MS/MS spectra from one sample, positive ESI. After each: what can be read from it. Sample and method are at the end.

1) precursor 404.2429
tall: 135.0804 [C9H11O+] 386.2331 [C23H32NO4+ (H2O lost)] 340.2270 [C22H30NO2+ (CH2O2 + H2O lost)]. medium: 178.1223 [C11H16NO+] 162.0914 [C10H12NO+] 154.0498 [C7H8NO3+] 224.1280 [C12H18NO3+] 208.0966 [C11H14NO3+] 95.0492 [C6H7O+] 164.1071 [C10H14NO+] 150.0914 [C9H12NO+] 107.0855 [C8H11+] 163.1116 [C11H15O+] 322.2161 [C22H28NO+ (CH6O4 lost)] 93.0700 [C7H9+] 145.1009 [C11H13+] 133.1012 190.1227 [C12H16NO+].
Assignment: C23H34NO5+; most likely C23H33NO5 as [M+H]+. No structure assigned. Class: Prenol lipids. Confidence 0.95. RT 5.4 min.

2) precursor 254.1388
tall: 208.1332 [C12H18NO2+ (CH2O2 lost)] 180.1382 [C11H18NO+ (C2H2O3 lost)] 110.0600 [C6H8NO+] 254.1358 [C13H20NO4+ precursor]. medium: 98.0601 [C5H8NO+] 226.1437 [C12H20NO3+ (CO lost)] 236.1285 [C13H18NO3+ (H2O lost)] 190.1225 [C12H16NO+ (CH2O2 + H2O lost)] 151.1117 [C10H15O+] 166.1226 [C10H16NO+ (C3H4O3 lost)] 96.0443 [C5H6NO+]. short: 83.0856 [C6H11+] 124.0755 [C7H10NO+] 123.1168 [C9H15+] 95.0854 [C7H11+] 164.1069 [C10H14NO+ (C3H6O3 lost)] 109.1009 133.1015.
Assignment: Composition C13H20NO4+; not identified further. Confidence 1.00. RT 5.5 min.

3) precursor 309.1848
tall: 309.1846 [C21H25O2+ precursor]. medium: 291.1739 [C21H23O+ (H2O lost)] 263.1793 [C20H23+ (CH2O2 lost)] 281.1901 [C20H25O+ (CO lost)] 131.0855 [C10H11+] 145.1012 [C11H13+] 143.0852 [C11H11+] 157.1012 [C12H13+] 105.0698 [C8H9+]. short: 81.0701 [C6H9+] 185.1322 [C14H17+] 181.1013 [C14H13+] 169.1011 [C13H13+] 207.1171 [C16H15+] 119.0854 [C9H11+] 195.1167 [C15H15+] 93.0696 [C7H9+] 183.1172 [C14H15+].
Assignment: Composition C21H25O2+; not identified further. Confidence 1.00. RT 5.7 min.

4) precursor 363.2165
tall: 177.0909 [C11H13O2+] 191.1065 [C12H15O2+] 135.0803 [C9H11O+] 107.0855 [C8H11+] 123.0440 [C7H7O2+] 163.1117 [C11H15O+]. medium: 345.2060 [C21H29O4+ (H2O lost)] 81.0700 [C6H9+] 93.0699 [C7H9+] 95.0855 [C7H11+] 149.0960 [C10H13O+] 145.1009 [C11H13+] 121.1010 135.1167 [C10H15+] 105.0698 [C8H9+] 109.1012 [C8H13+] 71.0130 [C3H3O2+] 95.0491 [C6H7O+].
Assignment: C21H31O5+; most likely C21H30O5 as [M+H]+. No structure assigned. Confidence 0.81. RT 5.6 min.

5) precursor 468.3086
tall: 184.0733 [C5H15NO4P+] 104.1069 [C5H14NO+]. medium: 86.0965 [C5H12N+] 468.3086 [C22H47NO7P+ precursor]. short: 124.9999 [C2H6O4P+] 60.0812 [C3H10N+] 285.2415 450.2978 318.1681.
Assignment: Lipid: LPC 14:0 (C22H46NO7P, [M+H]+). RT 5.7 min.

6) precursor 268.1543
tall: 222.1489 [C13H20NO2+ (CH2O2 lost)]. medium: 194.1538 [C12H20NO+ (C2H2O3 lost)] 268.1541 [C14H22NO4+ precursor]. short: 204.1382.
Assignment: C14H22NO4+; most likely C14H21NO4 as [M+H]+. No structure assigned. Confidence 0.85. RT 5.7 min.

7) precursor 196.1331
tall: 196.1331 [C11H18NO2+ precursor] 168.1382 [C10H18NO+ (CO lost)] 95.0855 [C7H11+] 152.1069 [C9H14NO+ (C2H4O lost)] 96.0443 [C5H6NO+] 178.1225 [C11H16NO+ (H2O lost)]. medium: 69.0702 [C5H9+] 56.0499 [C3H6N+] 82.0288 [C4H4NO+] 166.1225 [C10H16NO+ (CH2O lost)] 108.0443 [C6H6NO+ (C5H12O lost)] 109.1012 [C8H13+ (C3H5NO2 lost)] 110.0600 [C6H8NO+ (C5H10O lost)]. short: 133.1010 84.0445 [C4H6NO+] 122.0599 [C7H8NO+ (C4H10O lost)] 107.0855 [C8H11+ (C3H7NO2 lost)] 150.1276 [C10H16N+ (CH2O2 lost)].
Assignment: Composition C11H18NO2+; not identified further. Confidence 0.98. RT 5.5 min.

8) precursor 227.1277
tall: 121.1011 93.0699 [C7H9+] 149.0961 [C10H13O+ (C2H6O3 lost)] 131.0855 [C10H11+ (C2H8O4 lost)] 111.0804 [C7H11O+] 133.1011 81.0700 [C6H9+]. medium: 177.0912 [C11H13O2+ (CH6O2 lost)] 105.0699 [C8H9+] 97.0284 [C5H5O2+] 91.0543 [C7H7+] 79.0543 [C6H7+] 107.0856 [C8H11+] 151.1116 [C10H15O+ (C2H4O3 lost)] 90.9767 85.0285 [C4H5O2+]. short: 95.0854 [C7H11+] 67.0545 [C5H7+].
Assignment: C12H19O4+; most likely C12H18O4 as [M+H]+. No structure assigned. Confidence 0.84. RT 5.7 min.

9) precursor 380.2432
tall: 135.0804 [C9H11O+] 181.1224 [C11H17O2+]. medium: 93.0697 [C7H9+] 119.0853 [C9H11+] 137.0961 [C9H13O+] 165.0909 [C10H13O2+] 163.1120 [C11H15O+] 327.1960 [C21H27O3+ (2 H2O + NH3 lost)] 81.0700 [C6H9+] 81.0336 [C5H5O+] 147.0803 [C10H11O+] 109.1011 [C8H13+] 79.0544 [C6H7+] 145.1012 [C11H13+] 149.0962 [C10H13O+] 345.2052 [C21H29O4+ (H2O + NH3 lost)] 107.0855 [C8H11+] 121.0649 [C8H9O+].
Assignment: Composition C21H34NO5+; not identified further. Confidence 1.00. RT 5.7 min.

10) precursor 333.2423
tall: 135.0804 [C9H11O+] 333.2426 [C21H33O3+ precursor] 95.0856 [C7H11+] 137.0961 [C9H13O+] 121.1012 315.2323 [C21H31O2+ (H2O lost)] 107.0856 [C8H11+] 135.1166 [C10H15+] 93.0699 [C7H9+] 139.1117 [C9H15O+] 81.0700 [C6H9+] 105.0702 [C8H9+] 109.1011 [C8H13+] 161.1326 [C12H17+]. medium: 133.1013 119.0855 [C9H11+] 147.1168 [C11H15+] 95.0492 [C6H7O+].
Assignment: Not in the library, but it fragments like FA 18:4 offset by +56.0262 = +C3H4O. 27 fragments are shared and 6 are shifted. Formula C21H32O3, [M+H]+. Treat the relationship as a lead only. RT 5.4 min.

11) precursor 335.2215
tall: 135.0803 [C9H11O+] 145.1011 [C11H13+]. medium: 81.0700 [C6H9+] 95.0856 [C7H11+] 93.0699 [C7H9+] 135.1170 [C10H15+] 107.0856 [C8H11+] 121.1010 317.2122 [C20H29O3+ (H2O lost)] 163.1118 [C11H15O+] 133.1008 105.0698 [C8H9+] 221.1534 [C14H21O2+] 109.1009 [C8H13+] 299.2000 [C20H27O2+ (2 H2O lost)] 119.0852 [C9H11+] 79.0542 [C6H7+] 131.0852 [C10H11+].
Assignment: Composition C20H31O4+; not identified further. Confidence 1.00. RT 5.6 min.

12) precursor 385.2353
tall: 385.2354 [C22H34NaO4+ precursor] 341.2451 [C21H34NaO2+ (CO2 lost)]. medium: 367.1882 205.0839 [C10H14NaO3+]. short: 95.0854 [C7H11+] 358.7461.
Assignment: Composition C22H34NaO4+; not identified further. Confidence 0.91. RT 5.5 min.

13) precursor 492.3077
tall: 184.0732 [C5H15NO4P+] 104.1069 [C5H14NO+]. medium: 86.0964 [C5H12N+] 492.3082 [C24H47NO7P+ precursor]. short: 124.9998 [C2H6O4P+] 60.0811 [C3H10N+] 474.2982 [C24H45NO6P+ (H2O lost)].
Assignment: Level 3: LPC 16:2 | C24H46NO7P | [M+H]+. RT 5.6 min.

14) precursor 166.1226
tall: 166.1225 [C10H16NO+ precursor] 96.0443 [C5H6NO+ (C5H10 lost)] 83.0856 [C6H11+ (C4H5NO lost)]. medium: 55.0547 [C4H7+] 110.0600 [C6H8NO+ (C4H8 lost)]. short: 82.0288 [C4H4NO+ (C6H12 lost)] 123.1167 [C9H15+ (HNCO lost)] 124.0756 [C7H10NO+ (C3H6 lost)] 81.0700 [C6H9+ (C4H7NO lost)] 84.0444 [C4H6NO+ (C6H10 lost)] 138.1276 [C9H16N+ (CO lost)] 109.1011 [C8H13+ (C2H3NO lost)] 149.0959 67.0545 121.1010.
Assignment: Composition C10H16NO+; not identified further. Confidence 0.99. RT 5.6 min.

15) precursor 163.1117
tall: 163.1117 [C11H15O+ precursor] 121.0647 [C8H9O+ (C3H6 lost)]. medium: 145.1011 [C11H13+ (H2O lost)] 95.0491 [C6H7O+ (C5H8 lost)] 93.0699 [C7H9+ (C4H6O lost)] 107.0491 [C7H7O+ (C4H8 lost)] 107.0855 [C8H11+ (C3H4O lost)] 135.1167 [C10H15+ (CO lost)] 105.0699 [C8H9+ (C3H6O lost)] 133.1011 79.0544 [C6H7+ (C5H8O lost)] 119.0855 [C9H11+ (C2H4O lost)] 117.0698 [C9H9+ (C2H6O lost)] 91.0542 [C7H7+ (C4H8O lost)]. short: 81.0700 [C6H9+ (C5H6O lost)] 81.0336 [C5H5O+ (C6H10 lost)] 135.0804 [C9H11O+ (C2H4 lost)] 95.0855 [C7H11+ (C4H4O lost)].
Assignment: Composition C11H15O+; not identified further. Confidence 1.00. RT 5.7 min.

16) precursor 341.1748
tall: 295.1689 [C20H23O2+ (CH2O2 lost)] 341.1745 [C21H25O4+ precursor] 175.0754 [C11H11O2+] 323.1635 [C21H23O3+ (H2O lost)] 131.0854 [C10H11+] 105.0698 [C8H9+] 119.0856 [C9H11+]. medium: 177.0908 [C11H13O2+] 163.0754 [C10H11O2+] 93.0698 [C7H9+] 143.0853 [C11H11+] 95.0855 [C7H11+] 133.1009 107.0854 [C8H11+] 145.1008 [C11H13+] 147.0805 [C10H11O+] 267.1750 [C19H23O+ (C2H2O3 lost)] 81.0702 [C6H9+].
Assignment: Composition C21H25O4+; not identified further. Confidence 0.99. RT 5.7 min.

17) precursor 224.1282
tall: 178.1226 [C11H16NO+ (CH2O2 lost)] 224.1281 [C12H18NO3+ precursor]. medium: 154.0498 [C7H8NO3+ (C5H10 lost)] 121.1011 108.0444 [C6H6NO+] 149.0961 [C10H13O+ (C2H5NO2 lost)]. short: 150.1277 [C10H16N+ (C2H2O3 lost)] 83.0856 [C6H11+] 196.1331 [C11H18NO2+ (CO lost)] 93.0698.
Assignment: Composition C12H18NO3+; not identified further. Class: Carboxylic acids and derivatives. Confidence 1.00. RT 5.5 min.

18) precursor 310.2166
tall: 310.2162 [C21H28NO+ precursor] 124.0756 [C7H10NO+] 145.1011 [C11H13+]. medium: 152.1070 [C9H14NO+] 96.0443 [C5H6NO+] 159.1168 [C12H15+] 110.0600 [C6H8NO+] 131.0854 [C10H11+] 126.0913 [C7H12NO+]. short: 227.1793 [C17H23+ (C4H5NO lost)] 82.0288 [C4H4NO+] 213.1637 [C16H21+ (C5H7NO lost)] 178.1225 [C11H16NO+] 199.1479 [C15H19+] 171.1168 [C13H15+] 185.1323 [C14H17+] 265.1949 [C20H25+ (CH3NO lost)] 81.0700 [C6H9+].
Assignment: Composition C21H28NO+; not identified further. Confidence 1.00. RT 5.5 min.

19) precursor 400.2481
tall: 135.0803 [C9H11O+] 163.1117 [C11H15O+] 149.0961 [C10H13O+]. medium: 336.2322 [C23H30NO+ (CH2O2 + H2O lost)] 354.2426 [C23H32NO2+ (CH2O2 lost)] 145.1011 [C11H13+] 178.1226 [C11H16NO+] 121.0647 [C8H9O+] 400.2487 [C24H34NO4+ precursor] 196.0967 [C10H14NO3+] 204.1381 [C13H18NO+] 133.1010 124.0757 [C7H10NO+] 152.1068 [C9H14NO+] 382.2375 [C24H32NO3+ (H2O lost)] 135.1166 [C10H15+] 93.0698 [C7H9+] 192.1381 [C12H18NO+].
Assignment: Composition C24H34NO4+; not identified further. Class: Prenol lipids. Confidence 1.00. RT 5.7 min.

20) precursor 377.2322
tall: 191.1065 [C12H15O2+] 377.2317 [C22H33O5+ precursor]. medium: 163.1116 [C11H15O+] 135.0802 [C9H11O+] 149.0962 [C10H13O+] 345.2043 121.0649 [C8H9O+] 93.0697 [C7H9+] 95.0853 [C7H11+] 107.0854 [C8H11+] 145.1008 [C11H13+]. short: 105.0698 [C8H9+] 133.1009 327.1960 [C21H27O3+ (CH6O2 lost)] 131.0852 [C10H11+] 161.0961 [C11H13O+] 81.0701 [C6H9+] 95.0491 [C6H7O+].
Assignment: Composition C22H33O5+; not identified further. Confidence 1.00. RT 5.6 min.

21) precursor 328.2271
tall: 328.2282 [C21H30NO2+ precursor] 150.0912 [C9H12NO+] 135.0804 [C9H11O+]. medium: 96.0444 [C5H6NO+] 163.1117 [C11H15O+] 107.0855 [C8H11+] 110.0598 [C6H8NO+] 145.1011 [C11H13+] 300.2312 [C20H30NO+ (CO lost)] 81.0336 [C5H5O+] 95.0490 [C6H7O+] 178.1219 [C11H16NO+] 133.1015 136.0758 [C8H10NO+] 95.0855 [C7H11+] 81.0701 [C6H9+] 310.2175 [C21H28NO+ (H2O lost)] 105.0701 [C8H9+].
Assignment: Composition C21H30NO2+; not identified further. Confidence 0.99. RT 5.5 min.

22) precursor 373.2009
tall: 145.1010 [C11H13+] 295.1690 [C20H23O2+ (C2H6O3 lost)] 323.1642 [C21H23O3+ (CH6O2 lost)] 341.1745 [C21H25O4+ (CH4O lost)] 147.0804 [C10H11O+] 131.0855 [C10H11+] 277.1591 [C20H21O+ (C2H8O4 lost)] 133.1012 105.0700 [C8H9+] 119.0853 [C9H11+] 161.0594 [C10H9O2+] 95.0855 [C7H11+] 107.0854 [C8H11+] 81.0700 [C6H9+] 173.0957 [C12H13O+] 93.0697 [C7H9+] 95.0491 [C6H7O+] 355.1901 [C22H27O4+ (H2O lost)].
Assignment: Composition C22H29O5+; not identified further. Confidence 1.00. RT 5.7 min.

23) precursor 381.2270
tall: 135.0803 [C9H11O+] 145.1011 [C11H13+]. medium: 191.1061 [C12H15O2+] 107.0854 [C8H11+] 133.1010 135.1167 [C10H15+] 121.1012 119.0855 [C9H11+] 95.0854 [C7H11+] 345.2059 [C21H29O4+ (2 H2O lost)] 131.0855 [C10H11+] 81.0699 [C6H9+] 153.0909 [C9H13O2+] 149.0963 [C10H13O+] 363.2169 [C21H31O5+ (H2O lost)] 93.0700 [C7H9+] 147.1167 [C11H15+] 161.0960 [C11H13O+].
Assignment: Composition C21H33O6+; not identified further. Confidence 1.00. RT 5.4 min.

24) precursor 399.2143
tall: 399.2143 [C22H32NaO5+ precursor] 367.1880 [C21H28NaO4+ (CH4O lost)]. medium: 217.0835 [C11H14NaO3+] 221.1147 [C11H18NaO3+] 249.1097 [C12H18NaO4+]. short: 355.2254 [C21H32NaO3+ (CO2 lost)] 381.2030 [C22H30NaO4+ (H2O lost)] 189.0883 [C10H14NaO2+] 337.2135 [C21H30NaO2+ (CH2O3 lost)] 339.1945 [C22H27O3+ (H5NaO2 lost)] 201.0881.
Assignment: C22H32NaO5+; most likely C22H32O5 as [M+Na]+. No structure assigned. Confidence 0.98. RT 5.5 min.

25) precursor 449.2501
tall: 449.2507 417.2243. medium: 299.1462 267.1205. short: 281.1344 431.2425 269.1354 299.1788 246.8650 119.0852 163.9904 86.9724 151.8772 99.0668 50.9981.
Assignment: Unassigned. RT 5.6 min.

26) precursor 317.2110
tall: 135.0803 [C9H11O+] 317.2108 [C20H29O3+ precursor] 121.0647 [C8H9O+] 145.1010 [C11H13+] 163.1116 [C11H15O+] 93.0698 [C7H9+] 95.0855 [C7H11+]. medium: 81.0700 [C6H9+] 149.0960 [C10H13O+] 107.0855 [C8H11+] 105.0699 [C8H9+] 79.0544 [C6H7+] 119.0854 [C9H11+] 135.1166 [C10H15+] 299.2007 [C20H27O2+ (H2O lost)] 121.1011 133.1010 67.0545 [C5H7+].
Assignment: Composition C20H29O3+; not identified further. Confidence 1.00. RT 5.6 min.

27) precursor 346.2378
tall: 150.0913 [C9H12NO+] 328.2271 [C21H30NO2+ (H2O lost)] 96.0443 [C5H6NO+] 135.0803 [C9H11O+] 166.1227 [C10H16NO+] 110.0600 [C6H8NO+]. medium: 300.2326 [C20H30NO+ (CH2O2 lost)] 93.0698 [C7H9+] 81.0699 [C6H9+] 81.0336 [C5H5O+] 145.1013 [C11H13+] 107.0855 [C8H11+] 136.0756 [C8H10NO+] 133.1011 95.0856 [C7H11+] 178.1225 [C11H16NO+] 135.1167 [C10H15+] 163.1115 [C11H15O+].
Assignment: C21H32NO3+; most likely C21H31NO3 as [M+H]+. No structure assigned. Confidence 0.77. RT 5.5 min.

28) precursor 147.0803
tall: 147.0804 [C10H11O+ precursor] 91.0542 [C7H7+ (C3H4O lost)] 119.0855 [C9H11+ (CO lost)]. medium: 117.0698 [C9H9+ (CH2O lost)]. short: 55.0183 [C3H3O+ (C7H8 lost)] 105.0699 [C8H9+ (C2H2O lost)] 124.0148 79.0544 [C6H7+ (C4H4O lost)] 129.0698 [C10H9+ (H2O lost)] 123.9644 103.0542 [C8H7+ (C2H4O lost)] 93.0699 [C7H9+ (C3H2O lost)] 104.0620 132.0569.
Assignment: Composition C10H11O+; not identified further. Class: Benzene and substituted derivatives. Confidence 1.00. RT 5.7 min.

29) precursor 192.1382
tall: 192.1374 [C12H18NO+ precursor]. medium: 133.0649 [C9H9O+ (C3H9N lost)] 121.1009 93.0699 [C7H9+ (C5H9NO lost)] 149.0957 [C10H13O+ (C2H5N lost)] 164.0367 164.1152 122.0601 [C7H8NO+ (C5H10 lost)] 119.0854 [C9H11+ (C3H7NO lost)] 105.0698 [C8H9+ (C4H9NO lost)] 164.1429 [C11H18N+ (CO lost)] 108.0809 [C7H10N+ (C5H8O lost)] 95.0858 [C7H11+ (C5H7NO lost)] 136.1202 132.0881. short: 146.1044 122.1055 79.0542 [C6H7+].
Assignment: Composition C12H18NO+; not identified further. Confidence 0.94. RT 5.7 min.

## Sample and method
Source given for the study: environmental samples
Mass spectrometer: Q Exactive
Sample: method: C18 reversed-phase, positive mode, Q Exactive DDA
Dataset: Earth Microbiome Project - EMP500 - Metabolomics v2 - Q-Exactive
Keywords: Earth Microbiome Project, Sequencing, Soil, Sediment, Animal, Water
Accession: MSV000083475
